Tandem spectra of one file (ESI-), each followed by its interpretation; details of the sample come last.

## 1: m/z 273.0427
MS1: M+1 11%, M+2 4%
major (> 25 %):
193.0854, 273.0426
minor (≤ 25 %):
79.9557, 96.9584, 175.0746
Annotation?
Likely formula C11H14O6S ([M-H]-, ion C11H13O6S-). Likely class: Organic sulfuric acids and derivatives. Retention 83 s. CE 30.
Chance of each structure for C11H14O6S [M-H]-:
11% [4-(4-hydroxybut-1-enyl)-2-methoxyphenyl] hydrogen sulfate, COc1cc(C=CCCO)ccc1OS(=O)(=O)O
6% COc1cc(C=CC(C)O)ccc1OS(=O)(=O)O (in silico)
83% other
Fragment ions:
273.0426 = C11H13O6S- (precursor)
193.0854 = C11H13O3- (loss of SO3)
175.0746 = C11H11O2- (loss of H2O4S)
96.9584 = HO4S- (loss of C11H12O2)

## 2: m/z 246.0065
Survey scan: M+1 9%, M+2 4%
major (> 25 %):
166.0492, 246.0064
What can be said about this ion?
Likely formula C8H9NO6S ([M-H]-, ion C8H8NO6S-). Retention 82 s. CE 30.
Fragment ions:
246.0064 = C8H8NO6S- (precursor)
166.0492 = C8H8NO3- (loss of SO3)

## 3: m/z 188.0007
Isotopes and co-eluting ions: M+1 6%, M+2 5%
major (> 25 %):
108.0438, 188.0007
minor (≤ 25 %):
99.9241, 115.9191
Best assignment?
Likely formula C6H7NO4S ([M-H]-, ion C6H6NO4S-). Retention 83 s. CE 30.
Chance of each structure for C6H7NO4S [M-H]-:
6% (3-aminophenyl) hydrogen sulfate, Nc1cccc(OS(=O)(=O)O)c1
4% Cc1ccc(OS(=O)(=O)O)cn1 (in silico)
4% 4-aminophenyl hydrogen sulfate, Nc1ccc(OS(=O)(=O)O)cc1
86% other
Fragment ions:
188.0007 = C6H6NO4S- (precursor)
108.0438 = C6H6NO- (loss of SO3)

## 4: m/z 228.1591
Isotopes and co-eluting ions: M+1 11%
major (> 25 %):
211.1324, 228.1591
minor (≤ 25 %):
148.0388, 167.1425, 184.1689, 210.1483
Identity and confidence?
Likely formula C12H23NO3 ([M-H]-, ion C12H22NO3-). Likely class: Fatty Acyls. Retention 87 s. CE 30.
Chance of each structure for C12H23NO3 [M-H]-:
12% 12-amino-12-oxododecanoic acid, NC(=O)CCCCCCCCCCC(=O)O (in silico)
88% other
Fragment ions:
228.1591 = C12H22NO3- (precursor)
211.1324 = C12H19O3- (loss of NH3)
210.1483 = C12H20NO2- (loss of H2O)
184.1689 = C11H22NO- (loss of CO2)
167.1425 = C11H19O- (loss of CH3NO2)

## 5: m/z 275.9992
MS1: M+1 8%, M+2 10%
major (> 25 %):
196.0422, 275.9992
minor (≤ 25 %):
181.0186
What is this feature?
Likely formula C9H11NO5S2 ([M-H]-, ion C9H10NO5S2-). Retention 85 s. CE 30.
Chance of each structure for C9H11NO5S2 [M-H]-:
18% 3-(methylthio)acetaminophen sulfate, CSc1cc(NC(C)=O)ccc1OS(=O)(=O)O
82% other
Fragment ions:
275.9992 = C9H10NO5S2- (precursor)
196.0422 = C9H10NO2S- (loss of SO3)

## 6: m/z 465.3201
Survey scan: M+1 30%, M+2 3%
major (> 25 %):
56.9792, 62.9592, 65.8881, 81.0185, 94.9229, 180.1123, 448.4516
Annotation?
Unknown. Retention 89 s. CE 30.

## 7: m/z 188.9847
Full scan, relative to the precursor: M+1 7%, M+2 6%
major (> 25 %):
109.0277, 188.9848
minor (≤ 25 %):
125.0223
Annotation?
Likely formula C6H6O5S ([M-H]-, ion C6H5O5S-). Retention 88 s. CE 30.
Chance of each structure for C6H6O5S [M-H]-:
14% Pyrocatechol sulfate, O=S(=O)(O)Oc1ccccc1O
8% resorcinol sulfate, O=S(=O)(O)Oc1cccc(O)c1
4% Quinol sulfate, O=S(=O)(O)Oc1ccc(O)cc1
74% other
Fragment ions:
188.9848 = C6H5O5S- (precursor)
125.0223 = C6H5O3- (loss of O2S)
109.0277 = C6H5O2- (loss of SO3)

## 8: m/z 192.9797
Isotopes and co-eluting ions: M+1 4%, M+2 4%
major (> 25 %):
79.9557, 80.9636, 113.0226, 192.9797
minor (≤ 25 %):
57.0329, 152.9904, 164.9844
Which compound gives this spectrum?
Likely formula C5H6O6S ([M-H]-, ion C5H5O6S-). Retention 88 s. CE 30.
Fragment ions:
192.9797 = C5H5O6S- (precursor)
164.9844 = C4H5O5S- (loss of CO)
113.0226 = C5H5O3- (loss of SO3)
80.9636 = HO3S- (loss of C5H4O3)
57.0329 = C3H5O- (loss of C2O5S)

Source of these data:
Sample origin: Homo sapiens
Acquired on: Thermo Q Exactive Plus Orbitrap
Study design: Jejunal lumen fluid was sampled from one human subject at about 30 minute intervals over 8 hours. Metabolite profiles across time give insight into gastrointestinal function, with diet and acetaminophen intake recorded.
Sample metadata: material: jejunum lumen supernatant; method: HILIC, negative mode; time: time point 17; factor: Time point 17
Data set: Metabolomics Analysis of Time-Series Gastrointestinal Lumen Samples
